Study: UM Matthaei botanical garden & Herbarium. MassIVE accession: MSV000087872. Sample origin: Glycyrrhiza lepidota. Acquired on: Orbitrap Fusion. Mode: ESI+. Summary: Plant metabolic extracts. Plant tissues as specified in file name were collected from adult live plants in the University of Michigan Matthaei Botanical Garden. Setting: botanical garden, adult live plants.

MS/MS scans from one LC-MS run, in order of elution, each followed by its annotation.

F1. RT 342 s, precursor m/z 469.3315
(95.0859, 26) = C7H11+
(109.1016, 18) = C8H13+
(111.0806, 19) = C7H11O+
(135.1170, 19) = C10H15+
(147.1169, 18) = C11H15+
(159.1164, 19) = C12H15+
(161.1322, 20) = C12H17+
(173.1326, 20) = C13H17+
(175.1481, 19) = C13H19+
(187.1478, 27) = C14H19+
(201.1636, 24) = C15H21+
(205.1587, 25) = C14H21O+
(237.1475, 21) = C14H21O3+
(405.3145, 35) = C29H41O+ (CH2O2 + H2O lost)
(423.3254, 35) = C29H43O2+ (CH2O2 lost)
(433.3106, 29) = C30H41O2+ (2 H2O lost)
(451.3203, 71) = C30H43O3+ (H2O lost)
(469.3343, 100) = C30H45O4+ precursor
Interpretation: Composition C30H45O4+; not identified further. Confidence 1.00.

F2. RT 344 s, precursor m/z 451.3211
(95.0860, 7) = C7H11+
(109.1015, 5) = C8H13+
(121.1013, 4) = C9H13+
(135.1168, 4) = C10H15+
(147.1168, 6) = C11H15+
(149.1325, 4) = C11H17+
(159.1168, 5) = C12H15+
(161.1327, 4) = C12H17+
(171.1170, 6) = C13H15+
(189.1638, 12) = C14H21+
(201.1637, 8) = C15H21+
(203.1790, 7) = C15H23+
(215.1795, 7) = C16H23+
(299.1645, 5) = C19H23O3+
(309.2575, 8) = C23H33+
(405.3158, 5) = C29H41O+ (CH2O2 lost)
(433.3102, 18) = C30H41O2+ (H2O lost)
(451.3212, 100) = C30H43O3+ precursor
Interpretation: Composition C30H43O3+; not identified further. Confidence 1.00.

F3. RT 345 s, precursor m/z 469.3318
(81.0707, 13) = C6H9+
(95.0859, 23) = C7H11+
(109.1017, 18) = C8H13+
(135.1168, 15) = C10H15+
(147.1164, 14) = C11H15+
(149.1326, 16) = C11H17+
(159.1169, 14) = C12H15+
(161.1322, 17) = C12H17+
(173.1333, 12) = C13H17+
(187.1479, 15) = C14H19+
(201.1635, 16) = C15H21+
(275.1644, 18) = C17H23O3+
(354.1410, 15)
(405.3140, 18) = C29H41O+ (CH2O2 + H2O lost)
(423.3255, 23) = C29H43O2+ (CH2O2 lost)
(433.3083, 17)
(451.3205, 62) = C30H43O3+ (H2O lost)
(469.3341, 100) = C30H45O4+ precursor
Interpretation: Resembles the [M+H-H2O]+ spectrum of Maslinic acid (CC1(C)CCC2(C(=O)O)CCC3(C)C(=CCC4C5(C)CC(O)C(O)C(C)(C)C5CCC43C)C2C1, m/z 455.3520); the precursor differs by +O -H2. That gives C30H45O4+. Treat the relationship as a lead only.

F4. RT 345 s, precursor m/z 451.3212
(95.0860, 11) = C7H11+
(109.1014, 11) = C8H13+
(121.1014, 7) = C9H13+
(135.1170, 9) = C10H15+
(147.1168, 11) = C11H15+
(149.1328, 8) = C11H17+
(159.1169, 10) = C12H15+
(161.1329, 8) = C12H17+
(171.1164, 8) = C13H15+
(187.1484, 6) = C14H19+
(189.1639, 15) = C14H21+
(201.1641, 12) = C15H21+
(203.1796, 12) = C15H23+
(215.1793, 11) = C16H23+
(309.2574, 9)
(405.3166, 7) = C29H41O+ (CH2O2 lost)
(433.3117, 17)
(451.3219, 100) = C30H43O3+ precursor
Interpretation: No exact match. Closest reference: 3-Hydroxy-11-ursen-28,13-olide, CC1CCC23CCC4(C)C5(C)CCC6C(C)(C)C(O)CCC6(C)C5C=CC4(OC2=O)C3C1C ([M+H-H2O]+ 437.3414), shifted by +13.9793 (+O -H2). Ion formula C30H43O3+. The scaffold is a hypothesis. May be an in-source fragment of F1.

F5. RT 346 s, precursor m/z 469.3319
(95.0862, 6) = C7H11+
(107.0858, 6) = C8H11+
(109.1017, 6) = C8H13+
(121.1015, 6) = C9H13+
(147.1171, 6) = C11H15+
(149.1326, 6) = C11H17+
(161.1326, 9) = C12H17+
(173.1335, 6) = C13H17+
(175.1478, 14) = C13H19+
(187.1487, 9) = C14H19+
(189.1644, 8) = C14H21+
(205.1593, 6) = C14H21O+
(233.1537, 6) = C15H21O2+
(354.1410, 6)
(423.3282, 6) = C29H43O2+ (CH2O2 lost)
(433.3074, 11) = C30H41O2+ (2 H2O lost)
(451.3219, 27) = C30H43O3+ (H2O lost)
(469.3340, 100) = C30H45O4+ precursor
Interpretation: Composition C30H45O4+; not identified further. Confidence 1.00.

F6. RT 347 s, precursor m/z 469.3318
(95.0861, 4) = C7H11+
(107.0860, 3) = C8H11+
(123.1171, 4) = C9H15+
(135.1166, 4) = C10H15+
(149.1327, 7) = C11H17+
(173.1324, 4) = C13H17+
(175.1480, 18) = C13H19+
(187.1476, 4) = C14H19+
(189.1634, 6) = C14H21+
(215.1434, 3) = C15H19O+
(217.1588, 6) = C15H21O+
(233.1532, 10) = C15H21O2+
(237.1479, 6) = C14H21O3+
(354.1407, 6)
(405.3153, 4) = C29H41O+ (CH2O2 + H2O lost)
(433.3097, 7) = C30H41O2+ (2 H2O lost)
(451.3210, 16) = C30H43O3+ (H2O lost)
(469.3315, 100) = C30H45O4+ precursor
Interpretation: Composition C30H45O4+; not identified further. Confidence 1.00.

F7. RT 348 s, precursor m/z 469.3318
(95.0859, 3) = C7H11+
(109.1013, 3) = C8H13+
(123.1171, 3) = C9H15+
(135.1165, 3) = C10H15+
(149.1326, 5) = C11H17+
(173.1325, 3) = C13H17+
(175.1481, 18) = C13H19+
(187.1484, 5) = C14H19+
(189.1636, 5) = C14H21+
(217.1588, 6) = C15H21O+
(233.1535, 8) = C15H21O2+
(237.1479, 5) = C14H21O3+
(354.1406, 7)
(405.3144, 5) = C29H41O+ (CH2O2 + H2O lost)
(423.3260, 3) = C29H43O2+ (CH2O2 lost)
(433.3090, 7) = C30H41O2+ (2 H2O lost)
(451.3204, 14) = C30H43O3+ (H2O lost)
(469.3313, 100) = C30H45O4+ precursor
Interpretation: Composition C30H45O4+; not identified further. Confidence 1.00.

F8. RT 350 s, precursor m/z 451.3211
(95.0860, 13) = C7H11+
(109.1015, 8) = C8H13+
(119.0856, 8) = C9H11+
(147.1168, 10) = C11H15+
(149.1326, 8) = C11H17+
(159.1169, 10) = C12H15+
(161.1324, 10) = C12H17+
(171.1168, 11) = C13H15+
(173.1325, 8) = C13H17+
(187.1478, 9) = C14H19+
(189.1636, 16) = C14H21+
(201.1638, 11) = C15H21+
(203.1794, 13) = C15H23+
(215.1793, 14) = C16H23+
(299.1645, 9)
(309.2575, 11)
(433.3111, 22)
(451.3213, 100) = C30H43O3+ precursor
Interpretation: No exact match. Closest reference: 3-Hydroxy-11-ursen-28,13-olide, CC1CCC23CCC4(C)C5(C)CCC6C(C)(C)C(O)CCC6(C)C5C=CC4(OC2=O)C3C1C ([M+H-H2O]+ 437.3414), shifted by +13.9793 (+O -H2). That gives C30H43O3+. The scaffold is a hypothesis. May be an in-source fragment of F5.

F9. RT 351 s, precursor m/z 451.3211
(95.0858, 12) = C7H11+
(109.1015, 8) = C8H13+
(121.1013, 7) = C9H13+
(147.1167, 9) = C11H15+
(149.1322, 10) = C11H17+
(159.1171, 9) = C12H15+
(171.1165, 9) = C13H15+
(173.1324, 8) = C13H17+
(175.1480, 7) = C13H19+
(189.1638, 13) = C14H21+
(191.1794, 7) = C14H23+
(201.1640, 12) = C15H21+
(203.1795, 13) = C15H23+
(215.1795, 11) = C16H23+
(299.1643, 7) = C19H23O3+
(309.2572, 9) = C23H33+
(433.3110, 20) = C30H41O2+ (H2O lost)
(451.3208, 100) = C30H43O3+ precursor
Interpretation: Composition C30H43O3+; not identified further. Confidence 1.00.

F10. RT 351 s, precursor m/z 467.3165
(95.0860, 6) = C7H11+
(107.0859, 8) = C8H11+
(109.1018, 8) = C8H13+
(121.1019, 6) = C9H13+
(147.1165, 6) = C11H15+
(161.1325, 8) = C12H17+
(173.1327, 7) = C13H17+
(175.1485, 8) = C13H19+
(199.1486, 7) = C15H19+
(201.1642, 6) = C15H21+
(231.1755, 6) = C16H23O+
(403.3020, 6) = C29H39O+ (CH2O2 + H2O lost)
(409.2751, 6) = C27H37O3+ (C3H6O lost)
(421.3116, 10) = C29H41O2+ (CH2O2 lost)
(431.2964, 13) = C30H39O2+ (2 H2O lost)
(437.3061, 10) = C29H41O3+ (CH2O lost)
(449.3046, 45) = C30H41O3+ (H2O lost)
(467.3172, 100) = C30H43O4+ precursor
Interpretation: Composition C30H43O4+; not identified further. May be an in-source fragment. Confidence 0.99.

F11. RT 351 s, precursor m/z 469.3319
(95.0861, 5) = C7H11+
(107.0861, 4) = C8H11+
(109.1019, 6) = C8H13+
(133.1015, 6) = C10H13+
(149.1329, 7) = C11H17+
(173.1327, 6) = C13H17+
(175.1486, 10) = C13H19+
(189.1645, 6) = C14H21+
(201.1641, 6) = C15H21+
(217.1582, 5) = C15H21O+
(233.1546, 6) = C15H21O2+
(237.1493, 6) = C14H21O3+
(354.1425, 10)
(405.3159, 6) = C29H41O+ (CH2O2 + H2O lost)
(423.3270, 7) = C29H43O2+ (CH2O2 lost)
(433.3119, 9) = C30H41O2+ (2 H2O lost)
(451.3206, 42) = C30H43O3+ (H2O lost)
(469.3326, 100) = C30H45O4+ precursor
Interpretation: Composition C30H45O4+; not identified further. Confidence 1.00.

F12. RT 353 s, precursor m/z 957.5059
(71.0506, 2)
(85.0289, 6) = C4H5O2+
(129.0546, 3)
(141.0183, 4) = C6H5O4+
(147.0655, 2)
(159.0291, 1)
(163.0611, 1)
(175.1480, 1)
(189.1650, 1)
(419.3298, 2)
(425.3407, 3)
(437.3412, 25) = C30H45O2+
(455.3517, 100) = C30H47O3+
(473.3623, 39) = C30H49O4+
(613.3738, 4)
(619.4203, 2)
(631.3846, 5) = C36H55O9+
(649.3945, 3)
Interpretation: Ion C48H77O19+, likely [M+H]+ of C48H76O19; structure open. Confidence 0.93.
Structure candidates for C48H76O19 [M+H]+, most likely first: CC1OC(OC2C(OC3C(OC4CCC5(C)C(CCC6(C)C5CC=C5C7CC(C)(C)CC(O)C7(C)CC(=O)C56C)C4(C)CO)OC(C(=O)O)C(O)C3O)OC(CO)C(O)C2O)C(O)C(O)C1O (7%); CC1OC(OC2C(OC3C(OC4CCC5(C)C(CCC6(C)C5C(=O)C=C5C7CC(C)(C)CC(O)C7(C)CCC56C)C4(C)CO)OC(C(=O)O)C(O)C3O)OC(CO)C(O)C2O)C(O)C(O)C1O (4%); something else (89%)

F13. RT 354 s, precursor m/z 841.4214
(71.0134, 11) = C3H3O2+
(85.0289, 72) = C4H5O2+
(95.0860, 11) = C7H11+
(97.0288, 26) = C5H5O2+
(109.1017, 18) = C8H13+
(141.0182, 100) = C6H5O4+
(149.1324, 10) = C11H17+
(159.0290, 31) = C6H7O5+
(177.0394, 24) = C6H9O6+
(177.1641, 12) = C13H21+
(189.1640, 10) = C14H21+
(201.1637, 11) = C15H21+
(203.1793, 21) = C15H23+
(217.1949, 11) = C16H25+
(407.3312, 13) = C29H43O+
(435.3262, 18) = C30H43O2+
(453.3362, 57) = C30H45O3+
(471.3461, 26) = C30H47O4+
Interpretation: Ion C42H65O17+, likely [M+H]+ of C42H64O17; structure open. Confidence 0.96.

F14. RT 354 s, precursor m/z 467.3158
(159.1171, 8) = C12H15+
(161.1328, 10) = C12H17+
(173.1319, 10) = C13H17+
(175.1481, 11) = C13H19+
(185.1327, 7) = C14H17+
(187.1484, 10) = C14H19+
(199.1484, 7) = C15H19+
(201.1643, 7) = C15H21+
(203.1433, 8) = C14H19O+
(205.1586, 10) = C14H21O+
(217.1589, 10) = C15H21O+
(245.1538, 7) = C16H21O2+
(352.1258, 18)
(403.2986, 9) = C29H39O+ (CH2O2 + H2O lost)
(421.3094, 12) = C29H41O2+ (CH2O2 lost)
(431.2921, 9) = C30H39O2+ (2 H2O lost)
(449.3047, 56) = C30H41O3+ (H2O lost)
(467.3168, 100) = C30H43O4+ precursor
Interpretation: Composition C30H43O4+; not identified further. May be an in-source fragment. Confidence 0.98.

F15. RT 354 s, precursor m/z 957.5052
(71.0496, 1)
(85.0289, 7) = C4H5O2+
(129.0547, 3)
(141.0182, 4) = C6H5O4+
(147.0650, 2)
(159.0290, 1)
(189.1633, 1)
(235.1684, 3)
(343.2636, 1)
(419.3307, 2)
(425.3403, 3)
(437.3412, 25) = C30H45O2+
(455.3517, 100) = C30H47O3+
(473.3622, 38) = C30H49O4+
(613.3727, 4) = C36H53O8+
(619.4194, 2)
(631.3823, 5) = C36H55O9+
(649.3922, 2)
Interpretation: Ion C48H77O19+, likely [M+H]+ of C48H76O19; structure open. Confidence 0.93.
Structure candidates for C48H76O19 [M+H]+, most likely first: CC1OC(OC2C(OC3C(OC4CCC5(C)C(CCC6(C)C5CC=C5C7CC(C)(C)CC(O)C7(C)CC(=O)C56C)C4(C)CO)OC(C(=O)O)C(O)C3O)OC(CO)C(O)C2O)C(O)C(O)C1O (7%); CC1OC(OC2C(OC3C(OC4CCC5(C)C(CCC6(C)C5C(=O)C=C5C7CC(C)(C)CC(O)C7(C)CCC56C)C4(C)CO)OC(C(=O)O)C(O)C3O)OC(CO)C(O)C2O)C(O)C(O)C1O (4%); something else (89%)

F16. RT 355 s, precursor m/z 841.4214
(85.0290, 29) = C4H5O2+
(95.0859, 11) = C7H11+
(109.1014, 14) = C8H13+
(135.1169, 10) = C10H15+
(141.0182, 100) = C6H5O4+
(149.1323, 13) = C11H17+
(159.0286, 44) = C6H7O5+
(177.0391, 10) = C6H9O6+
(177.1633, 12) = C13H21+
(189.1638, 11) = C14H21+
(203.1792, 13) = C15H23+
(277.1804, 11) = C17H25O3+
(407.3296, 12) = C29H43O+
(409.3452, 21) = C29H45O+
(425.3387, 12)
(435.3260, 27) = C30H43O2+
(453.3369, 57) = C30H45O3+
(471.3486, 19) = C30H47O4+
Interpretation: Ion C42H65O17+, likely [M+H]+ of C42H64O17; structure open. Confidence 0.97.

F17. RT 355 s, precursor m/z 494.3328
(60.0452, 41) = C2H6NO+
(72.0450, 4) = C3H6NO+
(72.0815, 6) = C4H10N+
(85.0291, 4) = C4H5O2+
(104.0709, 4)
(118.0866, 5) = C5H12NO2+
(206.1020, 6) = C8H16NO5+
(224.1130, 17) = C8H18NO6+
(296.2586, 11) = C18H34NO2+
(314.2689, 100) = C18H36NO3+
(332.2791, 25) = C18H38NO4+
(356.2812, 4)
(407.3313, 7)
(435.3271, 5)
(453.3388, 4)
(458.3104, 5) = C24H44NO7+ (2 H2O lost)
(476.3217, 46) = C24H46NO8+ (H2O lost)
(494.3351, 22) = C24H48NO9+ precursor
Interpretation: Ion C24H48NO9+, likely [M+H]+ of C24H47NO9; structure open. Confidence 0.73.

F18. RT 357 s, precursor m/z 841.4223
(85.0287, 25) = C4H5O2+
(95.0858, 11) = C7H11+
(109.1015, 11) = C8H13+
(135.1166, 9) = C10H15+
(141.0181, 100) = C6H5O4+
(142.0215, 9)
(149.1325, 10) = C11H17+
(159.0286, 44) = C6H7O5+
(189.1638, 10) = C14H21+
(203.1805, 8) = C15H23+
(409.3455, 12) = C29H45O+
(425.3360, 10)
(435.3248, 15) = C30H43O2+
(441.3314, 10)
(452.3231, 15)
(453.3341, 49) = C30H45O3+
(469.3297, 11) = C30H45O4+
(471.3404, 18)
Interpretation: Ion C42H65O17+, likely [M+H]+ of C42H64O17; structure open. Confidence 0.94.

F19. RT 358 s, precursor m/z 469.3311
(95.0859, 56) = C7H11+
(109.1013, 30) = C8H13+
(111.0807, 37) = C7H11O+
(135.1170, 29) = C10H15+
(149.1325, 46) = C11H17+
(159.1167, 29) = C12H15+
(161.1324, 37) = C12H17+
(175.1482, 30) = C13H19+
(177.1636, 37) = C13H21+
(189.1635, 36) = C14H21+
(201.1637, 31) = C15H21+
(203.1430, 28) = C14H19O+
(217.1581, 28) = C15H21O+
(245.1536, 34) = C16H21O2+
(275.1635, 31) = C17H23O3+
(439.3210, 33) = C29H43O3+ (CH2O lost)
(451.3201, 97) = C30H43O3+ (H2O lost)
(469.3314, 100) = C30H45O4+ precursor
Interpretation: Composition C30H45O4+; not identified further. May be an in-source fragment. Confidence 1.00.

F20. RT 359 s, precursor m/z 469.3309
(95.0859, 37) = C7H11+
(107.0858, 19) = C8H11+
(111.0808, 21) = C7H11O+
(121.1013, 25) = C9H13+
(135.1167, 20) = C10H15+
(149.1329, 27) = C11H17+
(159.1172, 23) = C12H15+
(161.1327, 23) = C12H17+
(177.1639, 23) = C13H21+
(189.1632, 27) = C14H21+
(203.1791, 22) = C15H23+
(217.1589, 19) = C15H21O+
(245.1531, 23) = C16H21O2+
(291.1947, 52) = C18H27O3+
(433.3078, 23) = C30H41O2+ (2 H2O lost)
(439.3206, 21) = C29H43O3+ (CH2O lost)
(451.3204, 73) = C30H43O3+ (H2O lost)
(469.3316, 100) = C30H45O4+ precursor
Interpretation: Composition C30H45O4+; not identified further. May be an in-source fragment. Confidence 0.99.

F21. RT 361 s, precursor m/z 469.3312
(95.0860, 55) = C7H11+
(109.1015, 35) = C8H13+
(111.0807, 37) = C7H11O+
(135.1168, 36) = C10H15+
(149.1325, 54) = C11H17+
(159.1168, 32) = C12H15+
(161.1325, 38) = C12H17+
(175.1482, 39) = C13H19+
(177.1637, 47) = C13H21+
(189.1638, 43) = C14H21+
(203.1431, 31) = C14H19O+
(207.1742, 32) = C14H23O+
(217.1586, 32) = C15H21O+
(245.1534, 39) = C16H21O2+
(275.1640, 34) = C17H23O3+
(439.3206, 40) = C29H43O3+ (CH2O lost)
(451.3206, 99) = C30H43O3+ (H2O lost)
(469.3313, 100) = C30H45O4+ precursor
Interpretation: Composition C30H45O4+; not identified further. May be an in-source fragment. Confidence 1.00.

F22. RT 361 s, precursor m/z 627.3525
(95.0859, 24) = C7H11+
(109.1014, 21) = C8H13+
(133.1012, 18) = C10H13+
(149.1325, 38) = C11H17+
(159.1169, 18) = C12H15+
(161.1326, 21) = C12H17+
(175.1481, 19) = C13H19+
(189.1637, 100) = C14H21+
(201.1635, 30) = C15H21+
(203.1430, 18) = C14H19O+
(203.1791, 24) = C15H23+
(215.1796, 21) = C16H23+
(245.1535, 19) = C16H21O2+
(275.1643, 20) = C17H23O3+
(365.1958, 32) = C20H29O6+
(433.3107, 22) = C30H41O2+
(451.3204, 97) = C30H43O3+
(627.3541, 20) = C36H51O9+ precursor
Interpretation: Composition C36H51O9+; not identified further. Confidence 0.99.

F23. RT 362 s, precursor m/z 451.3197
(95.0859, 14) = C7H11+
(109.1014, 17) = C8H13+
(121.1013, 9) = C9H13+
(133.1012, 9) = C10H13+
(147.1168, 9) = C11H15+
(159.1168, 12) = C12H15+
(161.1324, 9) = C12H17+
(171.1166, 7) = C13H15+
(173.1324, 11) = C13H17+
(175.1480, 8) = C13H19+
(187.1480, 9) = C14H19+
(189.1637, 17) = C14H21+
(199.1482, 7) = C15H19+
(201.1637, 26) = C15H21+
(203.1793, 14) = C15H23+
(215.1793, 20) = C16H23+
(433.3097, 21) = C30H41O2+ (H2O lost)
(451.3204, 100) = C30H43O3+ precursor
Interpretation: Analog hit: a known compound | CC(=CCCC(C)C1CCC2(C)C3=CCC4C(C)(C)C(=O)CCC4(C)C3CCC12C)C(=O)O | [M+H]+ | delta -4.0313 | -H4. That gives C30H42O3 ([M+H]+). The formula is firmer than the structure. Possibly an in-source product of F20.

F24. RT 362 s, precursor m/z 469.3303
(95.0860, 55) = C7H11+
(109.1015, 31) = C8H13+
(111.0807, 33) = C7H11O+
(135.1169, 33) = C10H15+
(149.1325, 48) = C11H17+
(161.1325, 36) = C12H17+
(175.1481, 37) = C13H19+
(177.1638, 40) = C13H21+
(189.1638, 41) = C14H21+
(201.1637, 30) = C15H21+
(203.1429, 30) = C14H19O+
(207.1744, 31) = C14H23O+
(217.1585, 30) = C15H21O+
(245.1536, 37) = C16H21O2+
(275.1640, 33) = C17H23O3+
(439.3207, 38) = C29H43O3+ (CH2O lost)
(451.3204, 100) = C30H43O3+ (H2O lost)
(469.3311, 95) = C30H45O4+ precursor
Interpretation: Composition C30H45O4+; not identified further. May be an in-source fragment. Confidence 1.00.

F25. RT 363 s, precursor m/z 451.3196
(95.0859, 12) = C7H11+
(107.0859, 7) = C8H11+
(109.1015, 15) = C8H13+
(121.1014, 8) = C9H13+
(133.1012, 9) = C10H13+
(147.1169, 8) = C11H15+
(159.1168, 11) = C12H15+
(161.1325, 9) = C12H17+
(173.1325, 11) = C13H17+
(175.1481, 7) = C13H19+
(187.1481, 8) = C14H19+
(189.1638, 16) = C14H21+
(199.1480, 7) = C15H19+
(201.1637, 24) = C15H21+
(203.1793, 13) = C15H23+
(215.1794, 19) = C16H23+
(433.3102, 19) = C30H41O2+ (H2O lost)
(451.3206, 100) = C30H43O3+ precursor
Interpretation: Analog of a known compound (CC(=CCCC(C)C1CCC2(C)C3=CCC4C(C)(C)C(=O)CCC4(C)C3CCC12C)C(=O)O); mass difference -4.0313, -H4. So [M+H]+ of C30H42O3. The link is tentative. Co-elutes with F21, which gives this ion as a fragment: possibly formed in the source.

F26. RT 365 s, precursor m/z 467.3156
(109.1014, 8) = C8H13+
(111.0806, 16) = C7H11O+
(147.1169, 8) = C11H15+
(159.1167, 11) = C12H15+
(161.1324, 8) = C12H17+
(171.1166, 10) = C13H15+
(173.1326, 9) = C13H17+
(187.1475, 8) = C14H19+
(201.1640, 9) = C15H21+
(213.1629, 8) = C16H21+
(217.1592, 8) = C15H21O+
(231.1744, 10) = C16H23O+
(403.2990, 7) = C29H39O+ (CH2O2 + H2O lost)
(409.2727, 11) = C27H37O3+ (C3H6O lost)
(421.3095, 8) = C29H41O2+ (CH2O2 lost)
(431.2943, 9) = C30H39O2+ (2 H2O lost)
(449.3051, 67) = C30H41O3+ (H2O lost)
(467.3159, 100) = C30H43O4+ precursor
Interpretation: Composition C30H43O4+; not identified further. May be an in-source fragment. Confidence 1.00.

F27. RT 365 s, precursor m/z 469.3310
(95.0859, 52) = C7H11+
(109.1015, 31) = C8H13+
(111.0807, 35) = C7H11O+
(135.1169, 30) = C10H15+
(149.1325, 49) = C11H17+
(161.1324, 35) = C12H17+
(175.1481, 37) = C13H19+
(177.1638, 42) = C13H21+
(189.1637, 37) = C14H21+
(201.1637, 30) = C15H21+
(203.1429, 28) = C14H19O+
(207.1743, 29) = C14H23O+
(245.1535, 35) = C16H21O2+
(275.1635, 30) = C17H23O3+
(433.3103, 28) = C30H41O2+ (2 H2O lost)
(439.3203, 35) = C29H43O3+ (CH2O lost)
(451.3204, 100) = C30H43O3+ (H2O lost)
(469.3315, 100) = C30H45O4+ precursor
Interpretation: Composition C30H45O4+; not identified further. May be an in-source fragment. Confidence 1.00.

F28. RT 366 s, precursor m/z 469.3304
(95.0860, 51) = C7H11+
(109.1014, 32) = C8H13+
(111.0807, 34) = C7H11O+
(135.1168, 32) = C10H15+
(149.1324, 46) = C11H17+
(159.1167, 30) = C12H15+
(161.1324, 33) = C12H17+
(173.1324, 29) = C13H17+
(175.1480, 29) = C13H19+
(177.1639, 36) = C13H21+
(189.1638, 44) = C14H21+
(199.1481, 27) = C15H19+
(201.1636, 29) = C15H21+
(245.1529, 35) = C16H21O2+
(275.1640, 28) = C17H23O3+
(439.3212, 36) = C29H43O3+ (CH2O lost)
(451.3204, 100) = C30H43O3+ (H2O lost)
(469.3315, 98) = C30H45O4+ precursor
Interpretation: Composition C30H45O4+; not identified further. Class: Prenol lipids. May be an in-source fragment. Confidence 1.00.

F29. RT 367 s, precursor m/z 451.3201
(95.0860, 10) = C7H11+
(107.0860, 7) = C8H11+
(109.1015, 14) = C8H13+
(121.1012, 7) = C9H13+
(133.1012, 7) = C10H13+
(147.1167, 8) = C11H15+
(159.1168, 10) = C12H15+
(161.1326, 7) = C12H17+
(173.1325, 11) = C13H17+
(175.1479, 7) = C13H19+
(185.1321, 7) = C14H17+
(189.1640, 14) = C14H21+
(201.1637, 20) = C15H21+
(203.1795, 10) = C15H23+
(215.1790, 14) = C16H23+
(233.1537, 7) = C15H21O2+
(433.3095, 19) = C30H41O2+ (H2O lost)
(451.3207, 100) = C30H43O3+ precursor
Interpretation: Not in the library, but it fragments like Betulonic acid (C=C(C)C1CCC2(C(=O)O)CCC3(C)C(CCC4C5(C)CCC(=O)C(C)(C)C5CCC43C)C12) offset by -4.0313 = -H4. Ion C30H43O3+, neutral C30H42O3. The link is tentative. May be an in-source fragment of F27.
